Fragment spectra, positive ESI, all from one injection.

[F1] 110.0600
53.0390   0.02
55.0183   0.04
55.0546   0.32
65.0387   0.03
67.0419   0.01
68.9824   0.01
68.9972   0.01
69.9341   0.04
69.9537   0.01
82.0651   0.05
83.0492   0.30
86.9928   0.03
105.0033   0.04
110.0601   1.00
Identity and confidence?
The ion is C6H8NO+.
Annotated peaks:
53.0390 C4H5+ (loss of C2H3NO)
55.0183 C3H3O+ (loss of C3H5N)
55.0546 C4H7+ (loss of C2HNO)
65.0387 C5H5+ (loss of CH3NO)
82.0651 C5H8N+ (loss of CO)
83.0492 C5H7O+ (loss of HCN)
110.0601 C6H8NO+ (precursor)

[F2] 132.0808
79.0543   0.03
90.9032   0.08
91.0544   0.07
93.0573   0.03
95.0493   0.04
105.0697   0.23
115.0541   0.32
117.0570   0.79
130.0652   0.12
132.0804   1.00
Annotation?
The ion is C9H10N+.
Annotated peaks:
79.0543 C6H7+ (loss of C3H3N)
91.0544 C7H7+ (loss of C2H3N)
105.0697 C8H9+ (loss of HCN)
115.0541 C9H7+ (loss of NH3)
117.0570 C8H7N+•
132.0804 C9H10N+ (precursor)

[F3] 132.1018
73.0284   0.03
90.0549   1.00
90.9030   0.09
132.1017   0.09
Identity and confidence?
Likely formula C6H13NO2 ([M+H]+, ion C6H14NO2+). Likely class: Carboxylic acids and derivatives.
Annotated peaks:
90.0549 C3H8NO2+ (loss of C3H6)
132.1017 C6H14NO2+ (precursor)

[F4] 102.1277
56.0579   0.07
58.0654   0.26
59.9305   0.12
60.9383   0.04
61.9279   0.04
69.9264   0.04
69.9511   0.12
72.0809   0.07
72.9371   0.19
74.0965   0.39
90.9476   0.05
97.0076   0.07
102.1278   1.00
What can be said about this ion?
Likely formula C6H15N ([M+H]+, ion C6H16N+). Likely class: Organonitrogen compounds.
Candidates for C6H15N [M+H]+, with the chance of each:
Triethylamine, CCN(CC)CC 32%
hexylamine, CCCCCCN 21%
methanidyl(pentan-2-yl)azanium, [CH2-][NH2+]C(C)CCC 5%
none of these 42%
Annotated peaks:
58.0654 C3H8N+ (loss of C3H8)
72.0809 C4H10N+ (loss of C2H6)
74.0965 C4H12N+ (loss of C2H4)
102.1278 C6H16N+ (precursor)

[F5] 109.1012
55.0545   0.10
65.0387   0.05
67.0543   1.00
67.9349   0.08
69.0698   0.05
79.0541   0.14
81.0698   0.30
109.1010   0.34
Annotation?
The ion is C8H13+.
Annotated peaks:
55.0545 C4H7+ (loss of C4H6)
65.0387 C5H5+ (loss of C3H8)
67.0543 C5H7+ (loss of C3H6)
69.0698 C5H9+ (loss of C3H4)
79.0541 C6H7+ (loss of C2H6)
81.0698 C6H9+ (loss of C2H4)
109.1010 C8H13+ (precursor)

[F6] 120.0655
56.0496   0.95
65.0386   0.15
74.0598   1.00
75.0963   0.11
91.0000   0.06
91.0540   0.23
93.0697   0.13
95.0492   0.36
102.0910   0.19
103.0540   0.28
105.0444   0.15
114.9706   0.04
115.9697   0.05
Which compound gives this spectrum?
Likely formula C4H9NO3 ([M+H]+, ion C4H10NO3+). Likely class: Carboxylic acids and derivatives.
Candidates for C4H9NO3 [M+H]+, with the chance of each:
threonine, CC(O)C(N)C(=O)O 25%
O=C(O)CNCCO 16%
Homoserine, NC(CCO)C(=O)O 6%
none of these 53%
Annotated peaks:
56.0496 C3H6N+ (loss of CH2O2 + H2O)
74.0598 C3H8NO+ (loss of CH2O2)

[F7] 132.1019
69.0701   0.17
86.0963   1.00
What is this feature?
Likely formula C6H13NO2 ([M+H]+, ion C6H14NO2+). Likely class: Carboxylic acids and derivatives.
Candidates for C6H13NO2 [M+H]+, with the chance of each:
Isoleucine, CCC(C)C(N)C(=O)O 30%
Leucine, CC(C)CC(N)C(=O)O 10%
Norleucine, CCCCC(N)C(=O)O 9%
none of these 51%
Annotated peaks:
69.0701 C5H9+ (loss of CH5NO2)
86.0963 C5H12N+ (loss of CH2O2)

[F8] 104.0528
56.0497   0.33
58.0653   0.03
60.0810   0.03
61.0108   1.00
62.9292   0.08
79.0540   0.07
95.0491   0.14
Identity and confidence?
Likely formula C4H9NS ([M+H]+, ion C4H10NS+).
Candidates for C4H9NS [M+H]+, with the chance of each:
CSCCC=N (in silico) 15%
1-(methylsulfanylmethyl)aziridine, CSCN1CC1 8%
N-(methylsulfanylmethyl)ethenamine, C=CNCSC 7%
none of these 70%
Annotated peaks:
56.0497 C3H6N+ (loss of CH4S)
61.0108 C2H5S+ (loss of C2H5N)

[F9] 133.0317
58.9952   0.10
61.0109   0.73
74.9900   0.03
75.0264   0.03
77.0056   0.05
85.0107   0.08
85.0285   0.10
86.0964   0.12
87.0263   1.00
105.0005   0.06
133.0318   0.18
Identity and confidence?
Level 4: C5H8O2S | [M+H]+.
Annotated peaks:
58.9952 C2H3S+ (loss of C3H6O2)
61.0109 C2H5S+ (loss of C3H4O2)
77.0056 C2H5OS+ (loss of C3H4O)
85.0107 C4H5S+ (loss of CH4O2)
85.0285 C4H5O2+ (loss of CH4S)
87.0263 C4H7S+ (loss of CH2O2)
105.0005 C3H5O2S+ (loss of C2H4)
133.0318 C5H9O2S+ (precursor)

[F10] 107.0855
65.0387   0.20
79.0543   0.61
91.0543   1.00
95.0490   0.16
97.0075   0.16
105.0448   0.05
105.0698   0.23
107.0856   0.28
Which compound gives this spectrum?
The ion is C8H11+.
Candidates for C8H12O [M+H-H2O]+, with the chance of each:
2,5-dimethylcyclohexa-2,4-dien-1-ol, CC1=CC=C(C)C(O)C1 7%
1,5-dimethylcyclohexa-2,4-dien-1-ol, CC1=CC=CC(C)(O)C1 6%
1,4-dimethylcyclohexa-2,4-dien-1-ol, CC1=CCC(C)(O)C=C1 5%
none of these 82%
Annotated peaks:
65.0387 C5H5+ (loss of C3H6)
79.0543 C6H7+ (loss of C2H4)
91.0543 C7H7+ (loss of CH4)
107.0856 C8H11+ (precursor)

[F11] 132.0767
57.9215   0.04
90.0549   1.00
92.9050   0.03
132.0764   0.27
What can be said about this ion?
Likely formula C4H9N3O2 ([M+H]+, ion C4H10N3O2+). Likely class: Carboxylic acids and derivatives.
Candidates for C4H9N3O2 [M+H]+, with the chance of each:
Creatine, CN(CC(=O)O)C(=N)N 41%
2-carbamimidamidopropanoic acid, CC(NC(=N)N)C(=O)O 6%
none of these 53%
Annotated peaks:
90.0549 C3H8NO2+ (loss of CH2N2)
132.0764 C4H10N3O2+ (precursor)

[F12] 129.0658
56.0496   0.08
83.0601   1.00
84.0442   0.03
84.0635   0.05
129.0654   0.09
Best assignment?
The ion is C5H9N2O2+. Likely class: Carboxylic acids and derivatives.
Candidates, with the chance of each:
Glutamine, NC(=O)CCC(N)C(=O)O as [M+H-H2O]+ 30%
2-Amino-4-cyanobutanoic acid, N#CCCC(N)C(=O)O as [M+H]+ 17%
5-amino-3,4-dihydro-2H-pyrrole-2-carboxylic acid, NC1=NC(C(=O)O)CC1 as [M+H]+ 6%
none of these 47%
Annotated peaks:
56.0496 C3H6N+ (loss of C2H3NO2)
83.0601 C4H7N2+ (loss of CH2O2)
129.0654 C5H9N2O2+ (precursor)

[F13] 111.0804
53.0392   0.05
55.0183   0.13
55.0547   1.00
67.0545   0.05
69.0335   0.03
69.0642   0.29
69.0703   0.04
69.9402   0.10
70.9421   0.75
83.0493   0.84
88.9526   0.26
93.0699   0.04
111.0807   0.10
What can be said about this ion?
The ion is C7H11O+.
Annotated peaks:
53.0392 C4H5+ (loss of C3H6O)
55.0183 C3H3O+ (loss of C4H8)
55.0547 C4H7+ (loss of C3H4O)
67.0545 C5H7+ (loss of C2H4O)
83.0493 C5H7O+ (loss of C2H4)
111.0807 C7H11O+ (precursor)

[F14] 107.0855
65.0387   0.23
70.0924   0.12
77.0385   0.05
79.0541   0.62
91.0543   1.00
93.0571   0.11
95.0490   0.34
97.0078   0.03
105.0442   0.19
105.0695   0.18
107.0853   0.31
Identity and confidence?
The ion is C8H11+.
Candidates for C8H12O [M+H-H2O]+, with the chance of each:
2,5-dimethylcyclohexa-2,4-dien-1-ol, CC1=CC=C(C)C(O)C1 7%
1,5-dimethylcyclohexa-2,4-dien-1-ol, CC1=CC=CC(C)(O)C1 6%
1,4-dimethylcyclohexa-2,4-dien-1-ol, CC1=CCC(C)(O)C=C1 5%
none of these 82%
Annotated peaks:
65.0387 C5H5+ (loss of C3H6)
77.0385 C6H5+ (loss of C2H6)
79.0541 C6H7+ (loss of C2H4)
91.0543 C7H7+ (loss of CH4)
107.0853 C8H11+ (precursor)

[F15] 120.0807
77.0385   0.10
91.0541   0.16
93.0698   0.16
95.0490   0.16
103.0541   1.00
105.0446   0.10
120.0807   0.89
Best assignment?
The ion is C8H10N+.
Annotated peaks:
77.0385 C6H5+ (loss of C2H5N)
91.0541 C7H7+ (loss of CH3N)
93.0698 C7H9+ (loss of HCN)
103.0541 C8H7+ (loss of NH3)
120.0807 C8H10N+ (precursor)

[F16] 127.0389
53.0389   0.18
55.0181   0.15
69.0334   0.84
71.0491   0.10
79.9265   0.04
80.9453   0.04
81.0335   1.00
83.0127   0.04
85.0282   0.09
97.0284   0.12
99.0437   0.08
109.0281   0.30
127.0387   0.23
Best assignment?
Level 3: related to the [M+H-H2O]+ ion of Monomethyl glutaric acid, COC(=O)CCCC(=O)O, with -H2 (-2.0157 Da). That gives C6H7O3+. The link is tentative. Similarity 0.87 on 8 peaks.
Annotated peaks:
53.0389 C4H5+ (loss of C2H2O3)
55.0181 C3H3O+ (loss of C3H4O2)
69.0334 C4H5O+ (loss of C2H2O2)
71.0491 C4H7O+ (loss of C2O2)
81.0335 C5H5O+ (loss of CH2O2)
83.0127 C4H3O2+ (loss of C2H4O)
85.0282 C4H5O2+ (loss of C2H2O)
97.0284 C5H5O2+ (loss of CH2O)
99.0437 C5H7O2+ (loss of CO)
109.0281 C6H5O2+ (loss of H2O)
127.0387 C6H7O3+ (precursor)

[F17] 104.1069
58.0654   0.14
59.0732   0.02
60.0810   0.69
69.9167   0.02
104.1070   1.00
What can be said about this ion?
C5H14NO, seen as [M]+; assigned to Choline, C[N+](C)(C)CCO. Likely class: Organonitrogen compounds.
Candidates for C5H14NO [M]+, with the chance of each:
Choline, C[N+](C)(C)CCO 93%
none of these 7%
Annotated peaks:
58.0654 C3H8N+ dimethyliminium
60.0810 C3H10N+ protonated trimethylamine
104.1070 C5H14NO+ (precursor)

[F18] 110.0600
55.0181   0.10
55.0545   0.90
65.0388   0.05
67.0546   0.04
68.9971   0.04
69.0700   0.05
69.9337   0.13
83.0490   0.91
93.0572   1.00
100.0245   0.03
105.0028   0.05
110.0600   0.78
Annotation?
The ion is C6H8NO+.
Candidates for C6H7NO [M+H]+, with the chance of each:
3-oxocyclopentanecarbonitrile, N#CC1CCC(=O)C1 23%
none of these 77%
Annotated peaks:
55.0181 C3H3O+ (loss of C3H5N)
55.0545 C4H7+ (loss of C2HNO)
65.0388 C5H5+ (loss of CH3NO)
83.0490 C5H7O+ (loss of HCN)
93.0572 C6H7N+•
110.0600 C6H8NO+ (precursor)

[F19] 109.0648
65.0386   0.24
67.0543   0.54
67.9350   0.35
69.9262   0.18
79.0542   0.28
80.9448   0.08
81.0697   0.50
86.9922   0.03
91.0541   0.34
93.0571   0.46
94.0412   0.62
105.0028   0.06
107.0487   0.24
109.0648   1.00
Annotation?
Likely formula C7H8O ([M+H]+, ion C7H9O+).
Annotated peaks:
65.0386 C5H5+ (loss of C2H4O)
67.0543 C5H7+ (loss of C2H2O)
79.0542 C6H7+ (loss of CH2O)
81.0697 C6H9+ (loss of CO)
91.0541 C7H7+ (loss of H2O)
94.0412 C6H6O+•
109.0648 C7H9O+ (precursor)

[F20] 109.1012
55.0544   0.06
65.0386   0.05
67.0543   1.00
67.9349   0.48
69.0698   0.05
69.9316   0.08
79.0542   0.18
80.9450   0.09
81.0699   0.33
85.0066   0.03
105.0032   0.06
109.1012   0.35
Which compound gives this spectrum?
The ion is C8H13+.
Annotated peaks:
55.0544 C4H7+ (loss of C4H6)
65.0386 C5H5+ (loss of C3H8)
67.0543 C5H7+ (loss of C3H6)
69.0698 C5H9+ (loss of C3H4)
79.0542 C6H7+ (loss of C2H6)
81.0699 C6H9+ (loss of C2H4)
109.1012 C8H13+ (precursor)

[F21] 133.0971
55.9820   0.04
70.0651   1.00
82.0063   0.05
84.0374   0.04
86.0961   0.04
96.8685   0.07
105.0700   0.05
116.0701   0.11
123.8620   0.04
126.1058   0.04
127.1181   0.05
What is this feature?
Likely formula C5H12N2O2 ([M+H]+, ion C5H13N2O2+). Likely class: Carboxylic acids and derivatives.
Annotated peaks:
70.0651 C4H8N+ (loss of CH5NO2)
116.0701 C5H10NO2+ (loss of NH3)

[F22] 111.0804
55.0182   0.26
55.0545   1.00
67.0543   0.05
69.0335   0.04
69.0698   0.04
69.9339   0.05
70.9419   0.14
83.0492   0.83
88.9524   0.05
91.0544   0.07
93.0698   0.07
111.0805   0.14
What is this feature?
The ion is C7H11O+.
Annotated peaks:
55.0182 C3H3O+ (loss of C4H8)
55.0545 C4H7+ (loss of C3H4O)
67.0543 C5H7+ (loss of C2H4O)
69.0335 C4H5O+ (loss of C3H6)
69.0698 C5H9+ (loss of C2H2O)
83.0492 C5H7O+ (loss of C2H4)
93.0698 C7H9+ (loss of H2O)
111.0805 C7H11O+ (precursor)

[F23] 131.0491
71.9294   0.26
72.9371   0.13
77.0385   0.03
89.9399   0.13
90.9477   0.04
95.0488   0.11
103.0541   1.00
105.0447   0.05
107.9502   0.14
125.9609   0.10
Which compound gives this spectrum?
The ion is C9H7O+.
Annotated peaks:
103.0541 C8H7+ (loss of CO)

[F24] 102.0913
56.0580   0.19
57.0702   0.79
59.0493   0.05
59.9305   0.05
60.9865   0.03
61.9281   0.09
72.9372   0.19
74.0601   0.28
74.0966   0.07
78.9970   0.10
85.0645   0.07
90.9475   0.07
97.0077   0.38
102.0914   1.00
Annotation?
The ion is C5H12NO+.
Annotated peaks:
57.0702 C4H9+ (loss of CH3NO)
59.0493 C3H7O+ (loss of C2H5N)
74.0601 C3H8NO+ (loss of C2H4)
74.0966 C4H12N+ (loss of CO)
85.0645 C5H9O+ (loss of NH3)
102.0914 C5H12NO+ (precursor)

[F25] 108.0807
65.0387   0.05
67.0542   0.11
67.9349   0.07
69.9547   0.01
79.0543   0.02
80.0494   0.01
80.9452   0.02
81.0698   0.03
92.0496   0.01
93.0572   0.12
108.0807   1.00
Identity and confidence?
The ion is C7H10N+. Likely class: Pyridines and derivatives.
Annotated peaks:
65.0387 C5H5+ (loss of C2H5N)
67.0542 C5H7+ (loss of C2H3N)
79.0543 C6H7+ (loss of CH3N)
80.0494 C5H6N+ (loss of C2H4)
81.0698 C6H9+ (loss of HCN)
92.0496 C6H6N+ (loss of CH4)
93.0572 C6H7N+•
108.0807 C7H10N+ (precursor)

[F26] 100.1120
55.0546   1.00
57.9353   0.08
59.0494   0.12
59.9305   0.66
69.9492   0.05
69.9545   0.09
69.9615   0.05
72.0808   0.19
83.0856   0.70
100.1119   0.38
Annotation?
Likely formula C6H13N ([M+H]+, ion C6H14N+). Likely class: Organonitrogen compounds.
Candidates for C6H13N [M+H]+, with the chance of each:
Cyclohexylamine, NC1CCCCC1 25%
none of these 75%
Annotated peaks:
55.0546 C4H7+ (loss of C2H7N)
72.0808 C4H10N+ (loss of C2H4)
83.0856 C6H11+ (loss of NH3)
100.1119 C6H14N+ (precursor)

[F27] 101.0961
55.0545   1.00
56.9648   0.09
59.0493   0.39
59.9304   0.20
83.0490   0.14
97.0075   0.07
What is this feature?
Likely formula C6H12O ([M+H]+, ion C6H13O+).
Candidates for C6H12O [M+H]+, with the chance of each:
3-Hexen-1-ol, CCC=CCCO 27%
1-hexen-3-ol, C=CC(O)CCC 7%
Methyl isobutyl ketone, CC(=O)CC(C)C 6%
3-Methyl-1-penten-3-ol, C=CC(C)(O)CC 5%
none of these 55%
Annotated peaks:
55.0545 C4H7+ (loss of C2H6O)
59.0493 C3H7O+ (loss of C3H6)

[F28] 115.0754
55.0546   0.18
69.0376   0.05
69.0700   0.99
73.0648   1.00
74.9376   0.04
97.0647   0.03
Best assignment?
Likely formula C6H10O2 ([M+H]+, ion C6H11O2+). Likely class: Lactones.
Annotated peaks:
55.0546 C4H7+ (loss of C2H4O2)
69.0700 C5H9+ (loss of CH2O2)
73.0648 C4H9O+ (loss of C2H2O)

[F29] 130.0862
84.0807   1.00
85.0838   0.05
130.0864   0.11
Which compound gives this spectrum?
Likely formula C6H11NO2 ([M+H]+, ion C6H12NO2+). Likely class: Carboxylic acids and derivatives.
Candidates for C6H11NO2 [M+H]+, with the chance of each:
Pipecolic acid, O=C(O)C1CCCCN1 18%
cycloleucine, NC1(C(=O)O)CCCC1 8%
none of these 74%
Annotated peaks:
84.0807 C5H10N+ (loss of CH2O2)
130.0864 C6H12NO2+ (precursor)

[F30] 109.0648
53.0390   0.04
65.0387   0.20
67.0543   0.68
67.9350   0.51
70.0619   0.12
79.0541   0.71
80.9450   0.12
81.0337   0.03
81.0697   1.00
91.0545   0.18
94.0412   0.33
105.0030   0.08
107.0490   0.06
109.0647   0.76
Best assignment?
Likely formula C7H8O ([M+H]+, ion C7H9O+).
Candidates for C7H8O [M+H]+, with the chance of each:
Benzyl alcohol, OCc1ccccc1 11%
none of these 89%
Annotated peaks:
53.0390 C4H5+ (loss of C3H4O)
65.0387 C5H5+ (loss of C2H4O)
67.0543 C5H7+ (loss of C2H2O)
79.0541 C6H7+ (loss of CH2O)
81.0697 C6H9+ (loss of CO)
91.0545 C7H7+ (loss of H2O)
94.0412 C6H6O+•
109.0647 C7H9O+ (precursor)
